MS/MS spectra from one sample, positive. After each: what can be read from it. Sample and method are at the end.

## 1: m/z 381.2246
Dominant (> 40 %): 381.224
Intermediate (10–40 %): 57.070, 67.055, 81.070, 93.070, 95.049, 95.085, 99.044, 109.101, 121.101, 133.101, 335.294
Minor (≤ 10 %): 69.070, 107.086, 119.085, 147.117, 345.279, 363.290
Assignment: Ion formula probably C19H34NaO6+. This ion alone may not settle the call. tR 4.7 min.
Assigned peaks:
381.224 C19H34NaO6+ precursor
119.085 C9H11+
109.101 C8H13+
107.086 C8H11+
99.044 C5H7O2+
95.085 C7H11+
95.049 C6H7O+
93.070 C7H9+
81.070 C6H9+
69.070 C5H9+
67.055 C5H7+
57.070 C4H9+

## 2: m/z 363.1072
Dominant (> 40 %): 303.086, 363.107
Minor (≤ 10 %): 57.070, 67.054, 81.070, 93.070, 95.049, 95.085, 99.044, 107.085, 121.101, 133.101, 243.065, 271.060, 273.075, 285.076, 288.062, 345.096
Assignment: Likely formula C18H18O8 ([M+H]+, ion C18H19O8+). tR 4.7 min.
Assigned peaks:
363.107 C18H19O8+ precursor
345.096 C18H17O7+ loss of H2O
303.086 C16H15O6+ loss of C2H4O2
285.076 C16H13O5+ loss of C2H6O3
273.075 C15H13O5+ loss of C3H6O3
271.060 C15H11O5+ loss of C3H8O3
243.065 C14H11O4+
107.085 C8H11+
99.044 C5H7O2+
95.085 C7H11+
95.049 C6H7O+
93.070 C7H9+
81.070 C6H9+
67.054 C5H7+
57.070 C4H9+

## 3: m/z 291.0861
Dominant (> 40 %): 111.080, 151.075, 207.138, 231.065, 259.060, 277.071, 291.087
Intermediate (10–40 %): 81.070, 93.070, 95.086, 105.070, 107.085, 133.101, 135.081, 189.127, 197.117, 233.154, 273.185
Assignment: Likely formula C15H14O6 ([M+H]+, ion C15H15O6+). tR 4.8 min.
Assigned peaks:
291.087 C15H15O6+ precursor
277.071 C14H13O6+ loss of CH2
259.060 C14H11O5+ loss of CH4O
231.065 C13H11O4+ loss of C2H4O2
151.075 C9H11O2+
135.081 C9H11O+
111.080 C7H11O+
107.085 C8H11+
105.070 C8H9+
95.086 C7H11+
93.070 C7H9+
81.070 C6H9+
Possible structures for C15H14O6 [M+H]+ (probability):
Plumericin, CC=C1C(=O)OC23C=CC4C(C(=O)OC)=COC(OC12)C43 (28%)
Longichromone A, CC=Cc1cc(=O)c2c(C(=O)OC)cc(OC)c(O)c2o1 (3%)
other (69%)

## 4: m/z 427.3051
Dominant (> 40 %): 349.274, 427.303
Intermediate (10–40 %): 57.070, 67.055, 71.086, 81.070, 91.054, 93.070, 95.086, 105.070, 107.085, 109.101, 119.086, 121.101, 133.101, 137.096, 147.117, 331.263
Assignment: C24H43O6+ fits the precursor and fragments; [M+H]+ of C24H42O6. Structure not assigned. tR 4.8 min.
Assigned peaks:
427.303 C24H43O6+ precursor
349.274 C22H37O3+ loss of C2H6O3
331.263 C22H35O2+ loss of C2H8O4
137.096 C9H13O+
119.086 C9H11+
109.101 C8H13+
107.085 C8H11+
105.070 C8H9+
95.086 C7H11+
93.070 C7H9+
91.054 C7H7+
81.070 C6H9+
71.086 C5H11+
67.055 C5H7+
57.070 C4H9+

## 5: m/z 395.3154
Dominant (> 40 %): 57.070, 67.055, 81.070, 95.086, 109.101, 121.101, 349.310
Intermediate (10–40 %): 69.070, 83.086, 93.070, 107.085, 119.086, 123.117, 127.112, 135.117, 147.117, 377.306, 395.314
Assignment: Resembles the [M+H-H2O]+ spectrum of FA 20:2;O (m/z 307.2632); the precursor differs by +C4H8O2. That gives C24H43O4+. The formula is firmer than the structure. tR 4.9 min.
Assigned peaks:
395.314 C24H43O4+ precursor
119.086 C9H11+
109.101 C8H13+
107.085 C8H11+
95.086 C7H11+
93.070 C7H9+
83.086 C6H11+
81.070 C6H9+
69.070 C5H9+
67.055 C5H7+
57.070 C4H9+

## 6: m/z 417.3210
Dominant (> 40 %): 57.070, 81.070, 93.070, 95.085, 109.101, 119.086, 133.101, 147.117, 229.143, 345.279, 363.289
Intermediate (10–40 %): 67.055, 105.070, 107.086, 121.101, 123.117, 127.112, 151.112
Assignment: Ion formula probably C23H45O6+. tR 5.0 min.
Assigned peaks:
363.289 C23H39O3+ loss of 3 H2O
345.279 C23H37O2+ loss of H8O4
229.143 C12H21O4+
151.112 C10H15O+
127.112 C8H15O+
119.086 C9H11+
109.101 C8H13+
107.086 C8H11+
105.070 C8H9+
95.085 C7H11+
93.070 C7H9+
81.070 C6H9+
67.055 C5H7+
57.070 C4H9+

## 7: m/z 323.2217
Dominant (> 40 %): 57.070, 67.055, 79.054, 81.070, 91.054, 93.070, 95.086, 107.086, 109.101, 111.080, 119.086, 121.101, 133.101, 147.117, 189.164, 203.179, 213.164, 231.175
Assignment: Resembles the [M+H]+ spectrum of MG 18:3 (m/z 353.2686); the precursor differs by -C2H6. So [M+H]+ of C19H30O4. The link is tentative. tR 5.0 min.
Assigned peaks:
231.175 C16H23O+ loss of C3H8O3
213.164 C16H21+
203.179 C15H23+
119.086 C9H11+
111.080 C7H11O+
109.101 C8H13+
107.086 C8H11+
95.086 C7H11+
93.070 C7H9+
91.054 C7H7+
81.070 C6H9+
79.054 C6H7+
67.055 C5H7+
57.070 C4H9+

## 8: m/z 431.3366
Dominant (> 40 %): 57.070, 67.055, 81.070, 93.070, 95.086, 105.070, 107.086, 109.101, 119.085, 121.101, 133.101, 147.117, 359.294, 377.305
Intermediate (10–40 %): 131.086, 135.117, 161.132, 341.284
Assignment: Likely formula C24H46O6 ([M+H]+, ion C24H47O6+). tR 5.1 min.
Assigned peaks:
377.305 C24H41O3+ loss of 3 H2O
359.294 C24H39O2+ loss of H8O4
341.284 C24H37O+ loss of H10O5
161.132 C12H17+
119.085 C9H11+
109.101 C8H13+
107.086 C8H11+
105.070 C8H9+
95.086 C7H11+
93.070 C7H9+
81.070 C6H9+
67.055 C5H7+
57.070 C4H9+

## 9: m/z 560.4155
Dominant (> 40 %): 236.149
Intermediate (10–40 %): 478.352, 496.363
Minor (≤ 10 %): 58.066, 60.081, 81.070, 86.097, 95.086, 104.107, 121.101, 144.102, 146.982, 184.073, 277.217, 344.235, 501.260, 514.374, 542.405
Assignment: Formula C30H57NO8 ([M+H]+), rings plus double bonds: 3. No structure assigned. tR 5.2 min.
Assigned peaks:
542.405 C30H56NO7+ loss of H2O
514.374 C28H52NO7+ loss of C2H6O
496.363 C28H50NO6+ loss of C2H8O2
478.352 C28H48NO5+ loss of C2H10O3
236.149 C10H22NO5+
144.102 C7H14NO2+
104.107 C5H14NO+
58.066 C3H8N+

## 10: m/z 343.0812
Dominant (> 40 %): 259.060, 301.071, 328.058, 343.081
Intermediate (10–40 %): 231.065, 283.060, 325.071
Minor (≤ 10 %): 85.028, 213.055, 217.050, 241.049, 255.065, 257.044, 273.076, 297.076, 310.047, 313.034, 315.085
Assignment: Ion formula C18H15O7+; adduct and structure open. tR 5.2 min.
Assigned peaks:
343.081 C18H15O7+ precursor
328.058 C17H12O7+•
325.071 C18H13O6+ loss of H2O
313.034 C16H9O7+ loss of C2H6
301.071 C16H13O6+ loss of C2H2O
297.076 C17H13O5+ loss of CH2O2
283.060 C16H11O5+ loss of C2H4O2
273.076 C15H13O5+ loss of C3H2O2
259.060 C14H11O5+ loss of C4H4O2
255.065 C15H11O4+ loss of C3H4O3
241.049 C14H9O4+
231.065 C13H11O4+
217.050 C12H9O4+
213.055 C13H9O3+

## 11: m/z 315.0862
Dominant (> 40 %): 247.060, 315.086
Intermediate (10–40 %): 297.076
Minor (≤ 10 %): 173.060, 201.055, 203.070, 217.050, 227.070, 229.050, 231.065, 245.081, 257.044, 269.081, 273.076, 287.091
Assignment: Ion formula C17H15O6+; adduct and structure open. tR 5.2 min.
Assigned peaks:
315.086 C17H15O6+ precursor
297.076 C17H13O5+ loss of H2O
273.076 C15H13O5+ loss of C2H2O
257.044 C14H9O5+ loss of C3H6O
247.060 C13H11O5+ loss of C4H4O
245.081 C14H13O4+ loss of C3H2O2
231.065 C13H11O4+ loss of C4H4O2
229.050 C13H9O4+ loss of C4H6O2
217.050 C12H9O4+ loss of C5H6O2
201.055 C12H9O3+

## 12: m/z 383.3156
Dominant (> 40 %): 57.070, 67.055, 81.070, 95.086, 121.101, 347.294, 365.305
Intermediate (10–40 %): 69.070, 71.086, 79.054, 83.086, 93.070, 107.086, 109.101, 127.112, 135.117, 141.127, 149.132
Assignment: Likely formula C23H42O4 ([M+H]+, ion C23H43O4+). tR 5.2 min.
Assigned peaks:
365.305 C23H41O3+ loss of H2O
347.294 C23H39O2+ loss of 2 H2O
149.132 C11H17+
141.127 C9H17O+
127.112 C8H15O+
109.101 C8H13+
107.086 C8H11+
95.086 C7H11+
93.070 C7H9+
83.086 C6H11+
81.070 C6H9+
79.054 C6H7+
71.086 C5H11+
69.070 C5H9+
67.055 C5H7+
57.070 C4H9+

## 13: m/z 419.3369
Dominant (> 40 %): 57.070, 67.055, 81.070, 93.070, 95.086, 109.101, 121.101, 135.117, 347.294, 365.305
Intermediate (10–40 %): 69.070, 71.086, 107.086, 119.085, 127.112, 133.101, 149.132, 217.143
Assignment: Likely formula C23H46O6 ([M+H]+, ion C23H47O6+). tR 5.2 min.
Assigned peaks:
365.305 C23H41O3+ loss of 3 H2O
347.294 C23H39O2+ loss of H8O4
217.143 C11H21O4+
149.132 C11H17+
127.112 C8H15O+
119.085 C9H11+
109.101 C8H13+
107.086 C8H11+
95.086 C7H11+
93.070 C7H9+
81.070 C6H9+
71.086 C5H11+
69.070 C5H9+
67.055 C5H7+
57.070 C4H9+
Possible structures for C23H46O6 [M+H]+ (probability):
9,10,12,13-tetrahydroxytricosanoic acid, CCCCCCCCCCC(O)C(O)CC(O)C(O)CCCCCCCC(=O)O (11%)
CCCCCCCC(O)C(O)CCC(O)C(O)CCCCCCCCCC(=O)O (in silico) (7%)
other (82%)

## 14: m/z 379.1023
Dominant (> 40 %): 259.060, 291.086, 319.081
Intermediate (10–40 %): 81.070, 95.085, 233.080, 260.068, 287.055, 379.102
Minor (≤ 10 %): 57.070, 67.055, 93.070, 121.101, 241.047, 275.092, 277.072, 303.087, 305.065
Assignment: Likely formula C18H18O9 ([M+H]+, ion C18H19O9+). tR 5.2 min.
Assigned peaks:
379.102 C18H19O9+ precursor
319.081 C16H15O7+ loss of C2H4O2
305.065 C15H13O7+ loss of C3H6O2
303.087 C16H15O6+ loss of C2H4O3
291.086 C15H15O6+ loss of C3H4O3
287.055 C15H11O6+ loss of C3H8O3
277.072 C14H13O6+
275.092 C15H15O5+
260.068 C14H12O5+•
259.060 C14H11O5+
233.080 C13H13O4+
95.085 C7H11+
93.070 C7H9+
81.070 C6H9+
67.055 C5H7+
57.070 C4H9+

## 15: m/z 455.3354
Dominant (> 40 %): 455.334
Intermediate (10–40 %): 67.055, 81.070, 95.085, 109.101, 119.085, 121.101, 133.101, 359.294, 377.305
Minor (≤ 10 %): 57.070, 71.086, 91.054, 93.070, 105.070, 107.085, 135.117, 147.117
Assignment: Ion C26H47O6+; neutral C26H46O6, RDBE 4; structure open. tR 5.5 min.
Assigned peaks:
455.334 C26H47O6+ precursor
377.305 C24H41O3+ loss of C2H6O3
359.294 C24H39O2+ loss of C2H8O4
119.085 C9H11+
109.101 C8H13+
107.085 C8H11+
105.070 C8H9+
95.085 C7H11+
93.070 C7H9+
91.054 C7H7+
81.070 C6H9+
71.086 C5H11+
67.055 C5H7+
57.070 C4H9+

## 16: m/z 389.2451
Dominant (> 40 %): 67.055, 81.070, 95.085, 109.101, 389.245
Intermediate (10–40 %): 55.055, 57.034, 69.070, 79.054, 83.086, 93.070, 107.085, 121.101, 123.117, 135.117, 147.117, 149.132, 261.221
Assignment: Formula only (level 4): C22H38O3, [M+K]+. tR 5.5 min.
Assigned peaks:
389.245 C22H38KO3+ precursor
261.221 C18H29O+
149.132 C11H17+
109.101 C8H13+
107.085 C8H11+
95.085 C7H11+
93.070 C7H9+
83.086 C6H11+
81.070 C6H9+
79.054 C6H7+
69.070 C5H9+
67.055 C5H7+
57.034 C3H5O+
55.055 C4H7+

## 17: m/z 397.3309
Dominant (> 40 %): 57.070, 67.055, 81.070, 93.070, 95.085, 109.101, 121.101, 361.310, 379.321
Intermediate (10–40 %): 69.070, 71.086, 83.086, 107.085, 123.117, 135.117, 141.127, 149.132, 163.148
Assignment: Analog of FA 22:1; mass difference +58.0055, +C2H2O2. Ion C24H45O4+, neutral C24H44O4. The scaffold is a hypothesis. tR 5.5 min.
Assigned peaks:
379.321 C24H43O3+ loss of H2O
361.310 C24H41O2+ loss of 2 H2O
163.148 C12H19+
149.132 C11H17+
109.101 C8H13+
107.085 C8H11+
95.085 C7H11+
93.070 C7H9+
83.086 C6H11+
81.070 C6H9+
71.086 C5H11+
69.070 C5H9+
67.055 C5H7+
57.070 C4H9+

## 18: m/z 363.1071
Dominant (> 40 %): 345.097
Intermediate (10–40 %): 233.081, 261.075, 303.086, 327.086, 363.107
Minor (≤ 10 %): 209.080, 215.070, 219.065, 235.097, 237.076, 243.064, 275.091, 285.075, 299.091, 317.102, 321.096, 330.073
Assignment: Likely formula C18H18O8 ([M+H]+, ion C18H19O8+). Likely class: Benzene and substituted derivatives. tR 5.5 min.
Assigned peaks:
363.107 C18H19O8+ precursor
345.097 C18H17O7+ loss of H2O
327.086 C18H15O6+ loss of 2 H2O
321.096 C16H17O7+ loss of C2H2O
303.086 C16H15O6+ loss of C2H4O2
285.075 C16H13O5+ loss of C2H6O3
275.091 C15H15O5+ loss of C3H4O3
261.075 C14H13O5+
237.076 C12H13O5+
233.081 C13H13O4+
219.065 C12H11O4+
Possible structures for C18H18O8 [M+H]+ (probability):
CC(=O)C1=C(O)C(C)(c2c(O)c(C)c(O)c(C(C)=O)c2O)C(=O)C=C1O (13%)
CC(=O)c1c(O)c(C)c(O)c2c1OC1(O)CC(=O)C(C(C)=O)C(=O)C21C (in silico) (12%)
other (75%)

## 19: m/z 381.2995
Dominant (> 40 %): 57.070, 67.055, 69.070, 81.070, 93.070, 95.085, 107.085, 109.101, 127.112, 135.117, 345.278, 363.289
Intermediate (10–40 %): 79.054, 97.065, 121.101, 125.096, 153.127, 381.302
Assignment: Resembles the [M+H]+ spectrum of FA 20:3;O2 (m/z 339.2530); the precursor differs by +C3H6. Likely C23H40O4, observed as [M+H]+. Treat the relationship as a lead only. tR 5.6 min.
Assigned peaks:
381.302 C23H41O4+ precursor
345.278 C23H37O2+ loss of 2 H2O
153.127 C10H17O+
109.101 C8H13+
107.085 C8H11+
97.065 C6H9O+
95.085 C7H11+
93.070 C7H9+
81.070 C6H9+
79.054 C6H7+
69.070 C5H9+
67.055 C5H7+
57.070 C4H9+

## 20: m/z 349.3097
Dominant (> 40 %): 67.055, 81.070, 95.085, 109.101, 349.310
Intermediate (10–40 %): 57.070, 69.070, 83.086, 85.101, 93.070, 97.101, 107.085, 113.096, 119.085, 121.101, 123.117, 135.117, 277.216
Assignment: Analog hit: FA 20:2;O | [M+H-H2O]+ | delta +42.0470 | +C3H6. Ion formula C23H41O2+. Likely change: C3H6 more (longer chain). tR 6.0 min.
Assigned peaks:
349.310 C23H41O2+ precursor
119.085 C9H11+
113.096 C7H13O+
109.101 C8H13+
107.085 C8H11+
97.101 C7H13+
95.085 C7H11+
93.070 C7H9+
85.101 C6H13+
83.086 C6H11+
81.070 C6H9+
69.070 C5H9+
67.055 C5H7+
57.070 C4H9+

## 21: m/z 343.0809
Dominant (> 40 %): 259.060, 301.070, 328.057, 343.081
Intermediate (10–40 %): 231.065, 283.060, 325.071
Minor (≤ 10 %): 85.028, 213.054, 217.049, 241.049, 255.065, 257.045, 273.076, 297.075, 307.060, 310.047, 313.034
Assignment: Ion formula C18H15O7+; adduct and structure open. tR 6.1 min.
Assigned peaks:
343.081 C18H15O7+ precursor
328.057 C17H12O7+•
325.071 C18H13O6+ loss of H2O
313.034 C16H9O7+ loss of C2H6
301.070 C16H13O6+ loss of C2H2O
297.075 C17H13O5+ loss of CH2O2
283.060 C16H11O5+ loss of C2H4O2
273.076 C15H13O5+ loss of C3H2O2
259.060 C14H11O5+ loss of C4H4O2
255.065 C15H11O4+ loss of C3H4O3
241.049 C14H9O4+
231.065 C13H11O4+
217.049 C12H9O4+
213.054 C13H9O3+
85.028 C4H5O2+

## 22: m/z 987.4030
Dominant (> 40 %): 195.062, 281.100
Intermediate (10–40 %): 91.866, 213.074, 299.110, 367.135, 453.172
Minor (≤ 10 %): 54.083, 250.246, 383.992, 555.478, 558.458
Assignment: Likely formula C44H68O23 ([M+Na]+, ion C44H68NaO23+). tR 6.1 min.
Assigned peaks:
453.172 C20H30NaO10+
299.110 C12H20NaO7+
281.100 C12H18NaO6+
213.074 C8H14NaO5+
195.062 C8H12NaO4+
Possible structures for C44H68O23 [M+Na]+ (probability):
CC(O)CC(=O)OC(C)CC(=O)OC(C)CC(=O)OC(C)CC(=O)OC(C)CC(=O)OC(C)CC(=O)OC(C)CC(=O)OC(C)CC(=O)OC(C)CC(=O)OC(C)CC(=O)OC(C)CC(=O)O (in silico) (22%)
other (78%)

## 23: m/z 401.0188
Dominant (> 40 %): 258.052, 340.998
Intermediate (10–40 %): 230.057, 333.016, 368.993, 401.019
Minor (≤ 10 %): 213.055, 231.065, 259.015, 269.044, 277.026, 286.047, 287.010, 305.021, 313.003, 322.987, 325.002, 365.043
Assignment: Likely formula C17H14Cl2O7 ([M+H]+, ion C17H15Cl2O7+). tR 6.2 min.
Assigned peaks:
401.019 C17H15Cl2O7+ precursor
368.993 C16H11Cl2O6+ loss of CH4O
340.998 C15H11Cl2O5+ loss of C2H4O2
333.016 C16H10ClO6+ loss of CH5ClO
313.003 C14H11Cl2O4+ loss of C3H4O3
305.021 C15H10ClO5+ loss of C2H5ClO2
277.026 C14H10ClO4+
258.052 C14H10O5+•
231.065 C13H11O4+
230.057 C13H10O4+•

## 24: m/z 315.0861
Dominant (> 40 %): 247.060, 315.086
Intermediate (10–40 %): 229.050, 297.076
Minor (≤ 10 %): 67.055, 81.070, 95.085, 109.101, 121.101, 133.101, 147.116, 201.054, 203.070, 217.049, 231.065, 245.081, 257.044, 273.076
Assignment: Ion formula C17H15O6+; adduct and structure open. tR 6.2 min.
Assigned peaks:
315.086 C17H15O6+ precursor
297.076 C17H13O5+ loss of H2O
273.076 C15H13O5+ loss of C2H2O
257.044 C14H9O5+ loss of C3H6O
247.060 C13H11O5+ loss of C4H4O
245.081 C14H13O4+ loss of C3H2O2
231.065 C13H11O4+ loss of C4H4O2
229.050 C13H9O4+ loss of C4H6O2
217.049 C12H9O4+ loss of C5H6O2
203.070 C12H11O3+
201.054 C12H9O3+
81.070 C6H9+
67.055 C5H7+

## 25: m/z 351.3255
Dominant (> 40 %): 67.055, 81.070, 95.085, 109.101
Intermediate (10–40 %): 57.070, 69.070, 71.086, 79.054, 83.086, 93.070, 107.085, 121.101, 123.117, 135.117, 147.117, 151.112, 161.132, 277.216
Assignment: Ion formula C23H43O2+; adduct and structure open. tR 6.2 min.
Assigned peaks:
161.132 C12H17+
151.112 C10H15O+
109.101 C8H13+
107.085 C8H11+
95.085 C7H11+
93.070 C7H9+
83.086 C6H11+
81.070 C6H9+
79.054 C6H7+
71.086 C5H11+
69.070 C5H9+
67.055 C5H7+
57.070 C4H9+

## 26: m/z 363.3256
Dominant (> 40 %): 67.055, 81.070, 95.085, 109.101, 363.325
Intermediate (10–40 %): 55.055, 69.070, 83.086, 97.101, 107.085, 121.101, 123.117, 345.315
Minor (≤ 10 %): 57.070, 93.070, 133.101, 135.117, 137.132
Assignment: Ion formula C24H43O2+; adduct and structure open. Likely class: Fatty Acyls. tR 6.2 min.
Assigned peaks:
363.325 C24H43O2+ precursor
345.315 C24H41O+ loss of H2O
137.132 C10H17+
109.101 C8H13+
107.085 C8H11+
97.101 C7H13+
95.085 C7H11+
93.070 C7H9+
83.086 C6H11+
81.070 C6H9+
69.070 C5H9+
67.055 C5H7+
57.070 C4H9+
55.055 C4H7+

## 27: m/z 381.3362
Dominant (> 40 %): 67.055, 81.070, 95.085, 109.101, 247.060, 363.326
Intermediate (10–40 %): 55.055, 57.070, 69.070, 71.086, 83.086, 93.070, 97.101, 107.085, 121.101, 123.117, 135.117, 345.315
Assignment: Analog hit: 8-hydroxy-8-(3-octyloxiran-2-yl)octanoic acid | CCCCCCCCC1OC1C(O)CCCCCCC(=O)O | [M+H-H2O]+ | delta +84.0939 | +C6H12. That gives C24H45O3+. Suggests C6H12 more (longer chain). Treat the relationship as a lead only. tR 6.3 min.
Assigned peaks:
363.326 C24H43O2+ loss of H2O
345.315 C24H41O+ loss of 2 H2O
109.101 C8H13+
107.085 C8H11+
97.101 C7H13+
95.085 C7H11+
93.070 C7H9+
83.086 C6H11+
81.070 C6H9+
71.086 C5H11+
69.070 C5H9+
67.055 C5H7+
57.070 C4H9+
55.055 C4H7+

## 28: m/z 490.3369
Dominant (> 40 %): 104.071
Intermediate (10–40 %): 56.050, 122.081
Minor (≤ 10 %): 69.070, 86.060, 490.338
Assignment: C25H48NO8+ fits the precursor and fragments; [M+H]+ of C25H47NO8. Structure not assigned. tR 6.3 min.
Assigned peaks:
490.338 C25H48NO8+ precursor
122.081 C4H12NO3+
104.071 C4H10NO2+
86.060 C4H8NO+
56.050 C3H6N+

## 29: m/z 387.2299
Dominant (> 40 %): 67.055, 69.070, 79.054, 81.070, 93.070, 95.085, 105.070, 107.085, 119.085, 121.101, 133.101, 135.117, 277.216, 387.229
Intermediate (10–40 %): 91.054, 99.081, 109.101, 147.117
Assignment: Precursor ion composition C22H36KO3+; no structure assigned. tR 6.4 min.
Assigned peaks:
387.229 C22H36KO3+ precursor
277.216 C18H29O2+
119.085 C9H11+
109.101 C8H13+
107.085 C8H11+
105.070 C8H9+
99.081 C6H11O+
95.085 C7H11+
93.070 C7H9+
91.054 C7H7+
81.070 C6H9+
79.054 C6H7+
69.070 C5H9+
67.055 C5H7+

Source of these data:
Source given for the study: environmental samples
MS platform: Q Exactive
Method: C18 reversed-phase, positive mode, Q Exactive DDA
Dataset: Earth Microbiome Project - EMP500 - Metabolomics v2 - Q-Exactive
